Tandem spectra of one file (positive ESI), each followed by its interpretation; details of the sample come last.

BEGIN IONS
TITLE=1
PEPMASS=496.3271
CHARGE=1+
479.3200 17
478.3164 100 C27H44NO6+ loss of H2O
460.3059 8 C27H42NO5+ loss of 2 H2O
430.2954 4
303.1958 3
275.2004 4
257.1903 4
243.1745 3
215.1799 2
203.1431 5 C14H19O+
185.1003 4
184.0969 69 C9H14NO3+
159.1171 3
158.1176 15 C8H16NO2+
156.1020 14 C8H14NO2+
138.0914 25 C8H12NO+
112.1121 6 C7H14N+
86.0965 3
END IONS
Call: C27H46NO7+; most likely C27H45NO7 as [M+H]+. No structure assigned. Confidence 0.84. RT = 4.9 min

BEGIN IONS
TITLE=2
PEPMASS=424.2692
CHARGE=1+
407.2604 20
406.2597 100 C23H36NO5+ loss of H2O
405.1584 11
396.0682 49
389.2506 16
388.2485 86 C23H34NO4+ loss of 2 H2O
358.2379 24 C22H32NO3+ loss of CH6O3
276.1595 25 C16H22NO3+ loss of C7H16O3
248.1646 12 C15H22NO2+ loss of C8H16O4
237.1240 18
214.9944 28
209.1289 15
177.0892 11
142.0500 48 C6H8NO3+
136.0759 44 C8H10NO+
114.0551 37 C5H8NO2+
107.0493 19 C7H7O+
72.0445 45 C3H6NO+
END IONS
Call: Composition C23H38NO6+; not identified further. Confidence 0.98. RT = 3.8 min

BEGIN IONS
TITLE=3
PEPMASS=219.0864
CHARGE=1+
177.0760 6 C7H13O5+ loss of C2H2O
159.0652 58 C7H11O4+ loss of C2H4O2
141.0546 14 C7H9O3+ loss of C2H6O3
120.0575 24 C8H8O+•
117.0547 5 C5H9O3+ loss of C4H6O3
115.0390 3
103.0390 3
101.0234 5 C4H5O3+ loss of C5H10O3
99.0441 100 C5H7O2+ loss of C4H8O4
86.0964 5
81.0335 85 C5H5O+ loss of C4H10O5
80.0262 7
74.0601 7
71.0492 12 C4H7O+ loss of C5H8O5
69.0336 83 C4H5O+ loss of C5H10O5
61.0287 3
57.0338 8 C3H5O+ loss of C6H10O5
55.0182 5 C3H3O+ loss of C6H12O5
END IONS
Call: C9H15O6+; most likely C9H14O6 as [M+H]+. No structure assigned. Confidence 0.96. RT = 0.4 min

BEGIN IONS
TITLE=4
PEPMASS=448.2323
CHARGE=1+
430.2235 68 C24H32NO6+ loss of H2O
412.2122 32 C24H30NO5+ loss of 2 H2O
404.2069 26 C22H30NO6+ loss of C2H4O
386.1964 36 C22H28NO5+ loss of C2H6O2
384.2174 17 C23H30NO4+ loss of CH2O2 + H2O
368.1853 18 C22H26NO4+ loss of C2H8O3
340.1909 24 C21H26NO3+ loss of C3H8O4
304.1546 22 C17H22NO4+ loss of C7H12O3
287.1647 55 C18H23O3+ loss of C6H11NO4
259.1701 28 C17H23O2+ loss of C7H11NO5
258.1491 19 C16H20NO2+ loss of C8H14O5
243.1744 32 C17H23O+
241.1586 18 C17H21O+
177.1275 71 C12H17O+
144.0656 92 C6H10NO3+
100.0394 100 C4H6NO2+
83.0492 50 C5H7O+
55.0546 18 C4H7+
END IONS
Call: C24H34NO7+; most likely C24H33NO7 as [M+H]+. No structure assigned. Confidence 0.94. RT = 3.8 min

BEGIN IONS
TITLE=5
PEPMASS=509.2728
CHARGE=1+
509.2698 100 C25H42NaO9+ precursor
492.2649 3
491.2608 20 C25H40NaO8+ loss of H2O
460.2389 3
459.2355 23
429.2611 3 C24H38NaO5+ loss of CH4O4
398.2386 3
397.2351 26
375.2499 3 C21H36NaO4+ loss of C4H6O5
325.2141 8 C20H30NaO2+ loss of C5H12O7
285.1828 7 C17H26NaO2+
255.0840 3 C10H16NaO6+
223.0579 6 C9H12NaO5+
215.1277 9 C11H19O4+
198.1124 5
197.0423 4 C7H10NaO5+
168.1021 4
111.0805 3 C7H11O+
END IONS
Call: C25H42NaO9+; most likely C25H42O9 as [M+Na]+. No structure assigned. Confidence 0.96. RT = 5.3 min

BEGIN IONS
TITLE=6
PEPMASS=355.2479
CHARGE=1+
337.2378 86 C20H33O4+ loss of H2O
319.2268 38 C20H31O3+ loss of 2 H2O
319.0865 20
301.2162 100 C20H29O2+ loss of 3 H2O
283.2056 18 C20H27O+ loss of H8O4
259.2054 44 C18H27O+ loss of C2H8O4
258.1980 65 C18H26O+•
243.1744 28 C17H23O+ loss of C3H12O4
241.1951 28 C18H25+ loss of C2H10O5
229.1588 94
199.1483 55
189.1275 18 C13H17O+ loss of C7H18O4
187.1483 45 C14H19+ loss of C6H16O5
185.1326 70 C14H17+ loss of C6H18O5
145.1013 17 C11H13+
133.1013 26 C10H13+
119.0856 16 C9H11+
95.0856 17 C7H11+
END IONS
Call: C20H35O5+; most likely C20H34O5 as [M+H]+. No structure assigned. Likely class: Prenol lipids. Confidence 0.95. RT = 4.3 min

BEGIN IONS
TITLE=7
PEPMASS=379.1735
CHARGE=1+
379.1731 100 C18H28NaO7+ precursor
362.1655 5
361.2018 9
361.1622 50 C18H26NaO6+ loss of H2O
343.1897 16
343.1516 3
325.1800 7
315.1954 5
297.1848 4
279.0952 5
221.1528 3 C14H21O2+ loss of C4H7NaO5
221.1172 3 C13H17O3+ loss of C5H11NaO4
203.1432 7 C14H19O+ loss of C4H9NaO6
147.1194 3
145.1039 3
141.0572 3
123.0465 8
95.0514 3
END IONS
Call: C18H28NaO7+; most likely C18H28O7 as [M+Na]+. No structure assigned. Confidence 0.94. RT = 3.5 min

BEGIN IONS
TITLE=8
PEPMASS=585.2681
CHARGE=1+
585.2679 100 C31H38N4NaO6+ precursor
557.2729 2 C30H38N4NaO5+ loss of CO
514.2119 1
513.2104 6 C27H30N4NaO5+ loss of C4H8O
439.2025 2
438.1999 14 C22H29N3NaO5+ loss of C9H9NO
410.2046 1 C21H29N3NaO4+ loss of C10H9NO2
392.1947 3 C21H27N3NaO3+ loss of C10H11NO3
382.1366 1 C18H21N3NaO5+
367.1455 1
366.1423 13 C18H21N3NaO4+
320.1371 1 C17H19N3NaO2+
292.1352 1
291.1317 12 C13H20N2NaO4+
285.1203 1
219.0741 6 C9H12N2NaO3+
194.0788 2 C8H13NNaO3+
138.0527 1 C5H9NNaO2+
END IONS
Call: C31H38N4NaO6+; most likely C31H38N4O6 as [M+Na]+. No structure assigned. Confidence 0.98. RT = 5.7 min

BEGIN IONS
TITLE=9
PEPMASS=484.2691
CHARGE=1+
484.2693 100 C28H38NO6+ precursor
466.2596 5 C28H36NO5+ loss of H2O
303.1952 2 C19H27O3+ loss of C9H11NO3
286.1437 2 C17H20NO3+ loss of C11H18O3
257.1898 2 C18H25O+
243.1742 2 C17H23O+
203.1432 4 C14H19O+
191.0533 3
190.0499 48 C10H8NO3+
185.1324 2 C14H17+
172.0393 24 C10H6NO2+
164.0706 2 C9H10NO2+
159.1167 2 C12H15+
150.0550 5 C8H8NO2+
146.0601 12 C9H8NO+
132.0445 2 C8H6NO+
107.0856 3 C8H11+
95.0856 2 C7H11+
END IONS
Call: Composition C28H38NO6+; not identified further. Confidence 0.98. RT = 5.0 min

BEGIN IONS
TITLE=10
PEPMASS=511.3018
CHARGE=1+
511.3033 12 C26H43N2O8+ precursor
494.2943 12
493.2910 100 C26H41N2O7+ loss of H2O
476.2657 5 C26H38NO7+ loss of H2O + NH3
275.2016 4 C18H27O2+
214.1075 5 C10H16NO4+
203.1431 6 C14H19O+
199.0714 13 C8H11N2O4+
182.0449 31 C8H8NO4+
173.0922 27 C7H13N2O3+
171.0766 11 C7H11N2O3+
157.0604 7 C6H9N2O3+
156.0656 37 C7H10NO3+
154.0500 9 C7H8NO3+
153.0659 6 C7H9N2O2+
136.0394 7 C7H6NO2+
130.0500 11 C5H8NO3+
84.0445 25 C4H6NO+
END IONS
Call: Tentative composition C26H43N2O8+. Confidence 0.74. RT = 3.2 min

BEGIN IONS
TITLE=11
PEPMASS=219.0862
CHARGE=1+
201.0551 12
191.0706 17
160.0771 8
159.0653 63 C7H11O4+ loss of C2H4O2
149.0597 9
141.0548 13 C7H9O3+ loss of C2H6O3
137.0598 18 C8H9O2+ loss of CH6O4
133.0515 8
132.0481 9
121.0650 8 C8H9O+ loss of CH6O5
120.0575 23 C8H8O+•
104.0530 7
99.0441 100 C5H7O2+ loss of C4H8O4
81.0336 76 C5H5O+ loss of C4H10O5
80.0262 7
71.0492 13 C4H7O+ loss of C5H8O5
69.0336 73 C4H5O+ loss of C5H10O5
57.0339 8 C3H5O+ loss of C6H10O5
END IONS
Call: C9H15O6+; most likely C9H14O6 as [M+H]+. No structure assigned. Confidence 0.93. RT = 0.8 min

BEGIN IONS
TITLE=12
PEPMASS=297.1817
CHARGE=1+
297.1812 100 C15H25N2O4+ precursor
279.2323 3
269.1862 8 C14H25N2O3+ loss of CO
256.2635 3
252.1799 3
252.1595 14 C14H22NO3+ loss of CH3NO
251.1756 47 C14H23N2O2+ loss of CH2O2
206.1541 23 C13H20NO+ loss of C2H5NO3
184.0970 2 C9H14NO3+ loss of C6H11NO
180.1024 3 C10H14NO2+ loss of C5H11NO2
138.1279 6 C9H16N+ loss of C6H9NO4
109.1012 3 C8H13+ loss of C7H12N2O4
99.0805 2 C6H11O+ loss of C9H14N2O3
95.0856 3 C7H11+
86.0965 3 C5H12N+
81.0700 3 C6H9+
72.0809 37 C4H10N+
55.0546 2 C4H7+
END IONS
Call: Composition C15H25N2O4+; not identified further. Confidence 0.99. RT = 4.0 min

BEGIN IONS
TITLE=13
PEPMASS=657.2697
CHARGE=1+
640.2621 20
639.2591 100 C35H39F3N2O4P+ loss of H2O
621.2482 12 C35H37F3N2O3P+ loss of 2 H2O
564.2787 9
345.0403 23
327.0297 11
309.0192 54
297.0192 85
283.0401 34
275.2005 7 C18H27O2+
271.0399 7
257.1901 7 C18H25O+
215.1794 7 C16H23+
209.0709 13
203.1431 10 C14H19O+
200.0707 9 C12H10NO2+
197.0711 16
146.0601 8 C9H8NO+
END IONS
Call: Level 4: C35H40F3N2O5P | [M+H]+. RT = 4.4 min

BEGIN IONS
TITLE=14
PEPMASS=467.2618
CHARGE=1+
467.2627 100 C23H40NaO8+ precursor
450.2543 8
449.2517 46 C23H38NaO7+ loss of H2O
435.1952 2
417.2258 5
387.2503 4 C22H36NaO4+ loss of CH4O4
355.2245 6
333.2393 1
319.1512 1
273.0757 2
231.1133 1
223.0578 2
197.0422 6 C7H10NaO5+
179.0316 1
157.0107 2 C4H6NaO5+
135.0420 1
85.0648 1
END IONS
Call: C23H40NaO8+; most likely C23H40O8 as [M+Na]+. No structure assigned. Confidence 0.90. RT = 4.4 min

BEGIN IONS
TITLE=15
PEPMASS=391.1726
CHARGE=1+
391.1713 100 C19H28NaO7+ precursor
373.1612 9 C19H26NaO6+ loss of H2O
360.1494 4
359.1464 38 C18H24NaO6+ loss of CH4O
350.0545 2
345.0167 3
336.0038 5
283.1515 10 C13H24NaO5+ loss of C6H4O2
207.0990 30 C10H16NaO3+ loss of C9H12O4
177.0884 45 C9H14NaO2+
167.0339 5 C8H7O4+
149.0234 35 C8H5O3+
145.1013 2
109.1013 2 C8H13+
107.0856 2 C8H11+
95.0491 2
71.0856 6 C5H11+
57.0702 4 C4H9+
END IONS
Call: C19H28NaO7+; most likely C19H28O7 as [M+Na]+. No structure assigned. Confidence 0.91. RT = 4.3 min

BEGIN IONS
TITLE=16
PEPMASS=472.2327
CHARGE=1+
410.1959 25 C24H28NO5+ loss of C2H6O2
383.2049 16
382.2012 100 C23H28NO4+ loss of C3H6O3
376.0506 11
354.2064 13 C22H28NO3+ loss of C4H6O4
340.1906 72 C21H26NO3+ loss of C5H8O4
322.1804 15 C21H24NO2+ loss of C5H10O5
280.1696 21 C19H22NO+ loss of C7H12O6
208.0969 59 C11H14NO3+
191.0702 9 C11H11O3+
190.0863 70 C11H12NO2+
164.0706 53 C9H10NO2+
162.0550 35 C9H8NO2+
159.1169 85 C12H15+
148.0755 17 C9H10NO+
147.0804 10 C10H11O+
136.0758 10 C8H10NO+
121.0648 27 C8H9O+
END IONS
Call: Composition C26H34NO7+; not identified further. Confidence 0.93. RT = 4.6 min

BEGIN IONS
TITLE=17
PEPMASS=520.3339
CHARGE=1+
503.3068 10 C22H47O12+ loss of NH3
490.2314 10
481.3621 4
480.1183 4
459.2079 3
458.2049 26
457.2017 7
386.1137 4
341.0906 4
292.1081 5
221.1386 3
177.1123 19 C8H17O4+
133.0860 57 C6H13O3+
131.0704 3
116.1070 8
89.0597 100 C4H9O2+
87.0442 8 C4H7O2+
84.0808 3
END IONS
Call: Composition C22H50NO12+; not identified further. Confidence 0.98. RT = 3.1 min

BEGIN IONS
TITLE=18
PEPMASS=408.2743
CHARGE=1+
408.2727 9 C23H38NO5+ precursor
391.2658 10
390.2639 40 C23H36NO4+ loss of H2O
373.2564 18
372.2533 98 C23H34NO3+ loss of 2 H2O
344.2586 6 C22H34NO2+ loss of CH2O2 + H2O
316.1908 7
223.1567 15 C13H21NO2+•
222.1490 14 C13H20NO2+ loss of C10H18O3
195.0886 4
189.1639 5 C14H21+
182.0813 10 C9H12NO3+
142.0500 100 C6H8NO3+
135.0806 4 C9H11O+
133.1014 4
114.0551 51 C5H8NO2+
74.0965 11 C4H12N+
72.0445 60 C3H6NO+
END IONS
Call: Composition C23H38NO5+; not identified further. Confidence 0.97. RT = 4.8 min

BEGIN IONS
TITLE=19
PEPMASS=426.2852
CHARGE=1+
426.2851 100 C23H40NO6+ precursor
408.2744 16 C23H38NO5+ loss of H2O
390.2640 9 C23H36NO4+ loss of 2 H2O
372.2534 6 C23H34NO3+ loss of 3 H2O
344.2582 7 C22H34NO2+ loss of CH6O4
279.0502 4
278.1752 4 C16H24NO3+ loss of C7H16O3
273.1124 4
261.0399 4
233.0446 7
175.1483 4 C13H19+
170.1176 11 C9H16NO2+
167.0339 5 C8H7O4+
123.0804 5 C8H11O+
123.0441 5 C7H7O2+
114.0551 11 C5H8NO2+
95.0856 4 C7H11+
72.0445 5 C3H6NO+
END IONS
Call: Composition C23H40NO6+; not identified further. Confidence 0.98. RT = 3.6 min

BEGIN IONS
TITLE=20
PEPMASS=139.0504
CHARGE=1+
139.0503 75 C6H7N2O2+ precursor
122.0602 2
122.0432 5
121.0397 100 C6H5N2O+ loss of H2O
120.0446 3
116.9721 2
111.0441 2
110.0463 3
98.8975 3
97.0648 6
97.0510 10
95.0605 8 C5H7N2+ loss of CO2
93.0699 6
93.0448 4 C5H5N2+ loss of CH2O2
83.0492 6 C5H7O+ loss of CN2O
79.0543 3
74.0965 7
56.9651 3
END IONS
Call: C6H7N2O2+; most likely C6H6N2O2 as [M+H]+. No structure assigned. Confidence 0.94. RT = 0.3 min.
Candidates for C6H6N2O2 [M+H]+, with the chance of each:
  Urocanic acid, O=C(O)C=Cc1cnc[nH]1 46%
  2-aminonicotinic acid, Nc1ncccc1C(=O)O 5%
  4-aminonicotinic acid, Nc1ccncc1C(=O)O 3%
  something else 46%

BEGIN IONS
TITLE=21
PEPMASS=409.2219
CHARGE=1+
391.2077 31
341.1747 36 C21H25O4+ loss of CH8O3
219.1379 96 C14H19O2+ loss of C8H14O5
201.1276 44 C14H17O+
173.1324 34 C13H17+
153.0547 100 C8H9O3+
145.1013 37 C11H13+
135.1170 32 C10H15+
133.1014 35 C10H13+
123.0805 43 C8H11O+
123.0441 50 C7H7O2+
121.0649 63 C8H9O+
109.1013 33 C8H13+
107.0856 49 C8H11+
95.0856 49 C7H11+
95.0492 34 C6H7O+
93.0700 47 C7H9+
81.0700 33 C6H9+
END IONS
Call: C22H33O7+; most likely C22H32O7 as [M+H]+. No structure assigned. Confidence 0.96. RT = 4.2 min

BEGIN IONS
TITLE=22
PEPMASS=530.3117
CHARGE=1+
513.3041 17
512.3012 100 C30H42NO6+ loss of H2O
494.2909 8 C30H40NO5+ loss of 2 H2O
409.2738 7 C27H37O3+ loss of C3H7NO4
275.2009 5 C18H27O2+
267.1750 6 C19H23O+
265.1588 7 C19H21O+
218.0813 74 C12H12NO3+
203.1433 5 C14H19O+
192.1019 21 C11H14NO2+
190.0863 10 C11H12NO2+
172.0757 35 C11H10NO+
159.1168 6 C12H15+
157.1014 6 C12H13+
146.0965 13 C10H12N+
123.0805 7 C8H11O+
109.0649 5 C7H9O+
85.0649 5 C5H9O+
END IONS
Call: C30H44NO7+; most likely C30H43NO7 as [M+H]+. No structure assigned. Confidence 0.72. RT = 4.9 min

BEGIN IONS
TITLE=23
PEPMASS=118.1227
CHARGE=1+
118.1226 73 C6H16NO+ precursor
101.1200 23
100.1121 9 C6H14N+ loss of H2O
87.0997 4
86.0964 100 C5H12N+ loss of CH4O
72.0808 10 C4H10N+ loss of C2H6O
59.0732 3
58.0654 3
END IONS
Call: Composition C6H16NO+; not identified further. Confidence 1.00. RT = 0.4 min

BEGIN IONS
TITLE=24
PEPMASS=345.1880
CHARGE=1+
327.1956 2
283.1513 3
269.1354 4 C10H17N6O3+ loss of C3H8O2
253.1409 4
239.1251 9 C9H15N6O2+ loss of C4H10O3
208.1022 3
207.0989 59
201.1641 2
187.1481 2
178.0924 4
177.0884 100 C7H9N6+ loss of C6H16O5
163.0727 54 C6H7N6+ loss of C7H18O5
END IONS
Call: Composition C13H25N6O5+; not identified further. This ion alone may not settle the call. Confidence 0.91. RT = 4.3 min

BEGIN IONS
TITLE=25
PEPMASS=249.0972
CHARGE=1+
231.0861 14 C10H15O6+ loss of H2O
208.0945 3
189.0759 15 C8H13O5+ loss of C2H4O2
171.0652 7 C8H11O4+ loss of C2H6O3
153.0547 5 C8H9O3+ loss of C2H8O4
147.0651 7 C6H11O4+ loss of C4H6O3
129.0547 20 C6H9O3+ loss of C4H8O4
112.0475 4
111.0441 100 C6H7O2+ loss of C4H10O5
99.0441 8 C5H7O2+ loss of C5H10O5
93.0336 3
85.0284 8 C4H5O2+ loss of C6H12O5
83.0492 33 C5H7O+ loss of C5H10O6
81.0336 9 C5H5O+ loss of C5H12O6
71.0492 2
69.0336 29 C4H5O+ loss of C6H12O6
57.0338 3
55.0546 5 C4H7+ loss of C6H10O7
END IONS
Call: C10H17O7+; most likely C10H16O7 as [M+H]+. No structure assigned. Confidence 0.98. RT = 0.4 min

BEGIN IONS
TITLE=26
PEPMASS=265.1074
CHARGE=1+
265.1056 34 C14H17O5+ precursor
248.1000 8
247.0966 100 C14H15O4+ loss of H2O
230.0894 3
229.0861 42 C14H13O3+ loss of 2 H2O
219.1014 7 C13H15O3+ loss of CH2O2
211.0755 5 C14H11O2+ loss of 3 H2O
201.0912 22 C13H13O2+ loss of CH2O2 + H2O
191.0703 3
175.1119 4
168.0782 3
163.0390 3
151.0391 34 C8H7O3+ loss of C6H10O2
133.0285 4
97.0649 7
END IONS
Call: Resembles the [M+H]+ spectrum of 2,4-diacetylphloroglucinol (CC(=O)c1c(O)cc(O)c(C(C)=O)c1O, m/z 211.0601); the precursor differs by +C4H6. (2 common, 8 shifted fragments) Likely C14H16O5, observed as [M+H]+. The link is tentative. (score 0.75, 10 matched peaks). RT = 3.8 min

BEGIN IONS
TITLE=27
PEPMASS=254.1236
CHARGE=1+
219.0863 41 C9H15O6+ loss of H2O + NH3
201.0759 50 C9H13O5+ loss of 2 H2O + NH3
198.1124 7
177.0764 13 C7H13O5+ loss of C2H7NO2
161.0547 10
159.0653 100 C7H11O4+ loss of C2H9NO3
141.0548 22 C7H9O3+ loss of C2H11NO4
120.0808 18
117.0547 11 C5H9O3+ loss of C4H11NO4
99.0441 64 C5H7O2+ loss of C4H13NO5
95.0856 8 C7H11+ loss of C2H9NO7
81.0699 10 C6H9+ loss of C3H11NO7
81.0336 64 C5H5O+ loss of C4H15NO6
71.0492 8 C4H7O+ loss of C5H13NO6
69.0700 7 C5H9+ loss of C4H11NO7
69.0336 34 C4H5O+ loss of C5H15NO6
57.0702 7 C4H9+ loss of C5H11NO7
57.0338 14 C3H5O+ loss of C6H15NO6
END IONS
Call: Composition C9H20NO7+; not identified further. Confidence 1.00. RT = 0.4 min

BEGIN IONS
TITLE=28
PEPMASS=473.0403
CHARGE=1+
473.0462 17 C14H8F3N8O8+ precursor
455.0299 17 C14H6F3N8O7+ loss of H2O
411.0407 3
346.9993 3
301.0237 13
283.0398 4
283.0124 95
265.0019 32
262.0420 3
257.0331 5
240.0219 6
239.0225 58
222.0157 4
221.0120 100
203.0016 26
184.9917 3
140.0685 14
104.9167 3
END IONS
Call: Formula only (level 4): C14H7F3N8O8, [M+H]+. RT = 1.6 min

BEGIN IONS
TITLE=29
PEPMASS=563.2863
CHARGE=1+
563.2828 10 C31H39N4O6+ precursor
535.2919 29 C30H39N4O5+ loss of CO
438.2393 10 C25H32N3O4+ loss of C6H7NO2
421.2126 13 C25H29N2O4+ loss of C6H10N2O2
416.2179 16 C22H30N3O5+ loss of C9H9NO
388.2231 9 C21H30N3O4+ loss of C10H9NO2
269.1500 26 C13H21N2O4+
251.1394 11 C13H19N2O3+
245.1287 22 C14H17N2O2+
243.1494 9 C15H19N2O+
222.1281 11 C16H16N+
217.1338 57 C13H17N2O+
146.0966 12 C10H12N+
120.0810 34 C8H10N+
119.0857 49 C9H11+
115.0868 7 C5H11N2O+
96.0809 11 C6H10N+
70.0653 100 C4H8N+
END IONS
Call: C31H39N4O6+; most likely C31H38N4O6 as [M+H]+. No structure assigned. Confidence 0.99. RT = 5.7 min.
Candidates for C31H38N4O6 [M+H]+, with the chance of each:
  CC1NC(=O)C(C(C)C)OC(=O)C(Cc2ccccc2)NC(=O)C(Cc2ccccc2)NC(=O)C2CCCN2C1=O (in silico) 21%
  COC(=O)CCCCC1NC(=O)C2CCCN2C(=O)C(Cc2ccccc2)NC(=O)C(Cc2ccccc2)NC1=O 3%
  something else 76%

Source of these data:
Species: Alternaria
Instrument: Q Exactive
Study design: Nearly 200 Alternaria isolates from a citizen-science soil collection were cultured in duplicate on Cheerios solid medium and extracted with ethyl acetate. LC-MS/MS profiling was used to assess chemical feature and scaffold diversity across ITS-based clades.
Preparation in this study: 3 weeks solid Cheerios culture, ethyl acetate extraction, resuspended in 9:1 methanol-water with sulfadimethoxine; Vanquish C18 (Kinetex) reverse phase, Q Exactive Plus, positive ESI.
Extract: ethyl acetate
Time: 3 weeks
Method: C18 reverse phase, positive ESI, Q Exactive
Material: fungal culture extract
Dataset: Chemical and Genetic Fungal Diversity
Tags: LCMS, ALTERNARIA
Repository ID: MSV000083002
